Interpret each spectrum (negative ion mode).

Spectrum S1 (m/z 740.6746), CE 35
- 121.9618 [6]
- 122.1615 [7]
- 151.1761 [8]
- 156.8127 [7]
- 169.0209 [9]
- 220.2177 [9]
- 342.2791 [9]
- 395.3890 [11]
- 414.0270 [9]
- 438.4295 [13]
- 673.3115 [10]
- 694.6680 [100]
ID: Composition C45H90NO6-; not identified further. Estimated probability 1.00. Elutes at 10.7 min.
Assigned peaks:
- 342.2791 C23H36NO-
- 395.3890 C26H51O2-
- 438.4295 C28H56NO2-
- 694.6680 C44H88NO4- (CH2O2 lost)

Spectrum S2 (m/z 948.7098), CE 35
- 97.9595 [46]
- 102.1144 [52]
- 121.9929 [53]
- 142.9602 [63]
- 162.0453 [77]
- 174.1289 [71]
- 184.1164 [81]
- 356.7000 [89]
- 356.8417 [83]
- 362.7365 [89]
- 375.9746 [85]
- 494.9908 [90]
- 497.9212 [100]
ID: No annotation. Elutes at 10.3 min.

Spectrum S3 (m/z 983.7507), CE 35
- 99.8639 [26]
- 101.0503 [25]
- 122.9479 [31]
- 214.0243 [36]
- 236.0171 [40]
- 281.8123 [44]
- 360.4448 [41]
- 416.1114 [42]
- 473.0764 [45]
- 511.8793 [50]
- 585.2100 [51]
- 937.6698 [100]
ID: No annotation. Elutes at 10.5 min.

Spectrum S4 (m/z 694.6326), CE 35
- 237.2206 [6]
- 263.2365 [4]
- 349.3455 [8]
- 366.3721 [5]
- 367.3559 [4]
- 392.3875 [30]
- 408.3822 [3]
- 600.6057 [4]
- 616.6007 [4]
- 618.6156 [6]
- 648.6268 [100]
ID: Composition C43H84NO5-; not identified further. Likely class: Sphingolipids. Estimated probability 1.00. Elutes at 10.5 min.
Assigned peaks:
- 237.2206 C16H29O-
- 349.3455 C24H45O-
- 366.3721 C24H48NO-
- 367.3559 C24H47O2-
- 392.3875 C26H50NO-
- 618.6156 C41H80NO2- (C2H4O3 lost)
- 648.6268 C42H82NO3- (CH2O2 lost)

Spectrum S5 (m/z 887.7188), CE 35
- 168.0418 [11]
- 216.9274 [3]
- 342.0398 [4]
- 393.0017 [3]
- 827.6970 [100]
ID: SM 44:1;O2, C49H99N2O6P, [M+HCOO]-; sphingomyelin by its class-specific fragments. Only the total of carbons and double bonds is known. Elutes at 10.2 min.
Assigned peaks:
- 168.0418 C4H11NO4P-
- 827.6970 C48H96N2O6P- (C2H4O2 lost)

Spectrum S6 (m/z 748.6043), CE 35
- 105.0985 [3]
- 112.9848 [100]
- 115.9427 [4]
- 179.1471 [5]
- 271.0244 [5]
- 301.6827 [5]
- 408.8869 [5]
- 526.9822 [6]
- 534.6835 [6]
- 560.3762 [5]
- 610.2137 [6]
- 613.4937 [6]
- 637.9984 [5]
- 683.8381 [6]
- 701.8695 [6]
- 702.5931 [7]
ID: Composition C43H83NNaO7-; not identified further. Another ion of the same compound would help confirm this. Estimated probability 0.98. Elutes at 10.2 min.
Assigned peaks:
- 112.9848 C2H2NaO4-
- 702.5931 C42H81NNaO5- (CH2O2 lost)

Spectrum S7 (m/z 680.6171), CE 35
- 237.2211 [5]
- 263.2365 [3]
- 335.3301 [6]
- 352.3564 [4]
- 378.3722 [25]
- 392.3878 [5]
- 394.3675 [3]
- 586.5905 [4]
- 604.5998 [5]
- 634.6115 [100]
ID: Composition C42H82NO5-; not identified further. Likely class: Sphingolipids. Estimated probability 1.00. Elutes at 10.2 min.
Assigned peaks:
- 237.2211 C16H29O-
- 335.3301 C23H43O-
- 378.3722 C25H48NO-
- 392.3878 C26H50NO-
- 586.5905 C40H76NO- (C2H6O4 lost)
- 604.5998 C40H78NO2- (C2H4O3 lost)
- 634.6115 C41H80NO3- (CH2O2 lost)

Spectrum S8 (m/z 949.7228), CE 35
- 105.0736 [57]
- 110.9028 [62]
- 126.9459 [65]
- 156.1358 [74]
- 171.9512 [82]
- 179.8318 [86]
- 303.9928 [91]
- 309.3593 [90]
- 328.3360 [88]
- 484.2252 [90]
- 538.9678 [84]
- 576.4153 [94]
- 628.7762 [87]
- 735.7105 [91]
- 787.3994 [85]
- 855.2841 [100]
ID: No annotation. Elutes at 10.3 min.

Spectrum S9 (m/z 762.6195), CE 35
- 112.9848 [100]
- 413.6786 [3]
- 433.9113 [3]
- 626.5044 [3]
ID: Composition C44H85NNaO7-; not identified further. Another ion of the same compound would help confirm this. Estimated probability 0.98. Elutes at 10.5 min.
Assigned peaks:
- 112.9848 C2H2NaO4-

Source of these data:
Organism: Homo sapiens
Acquired on: Obitrap ID-X Tribrid
Run details: clinical group: deceased body donor; method: HILIC, negative ESI, metabolomics; decomposition stage: Fresh; time: 2-10 days (fresh, pre-placement); material: tibial bone
Project: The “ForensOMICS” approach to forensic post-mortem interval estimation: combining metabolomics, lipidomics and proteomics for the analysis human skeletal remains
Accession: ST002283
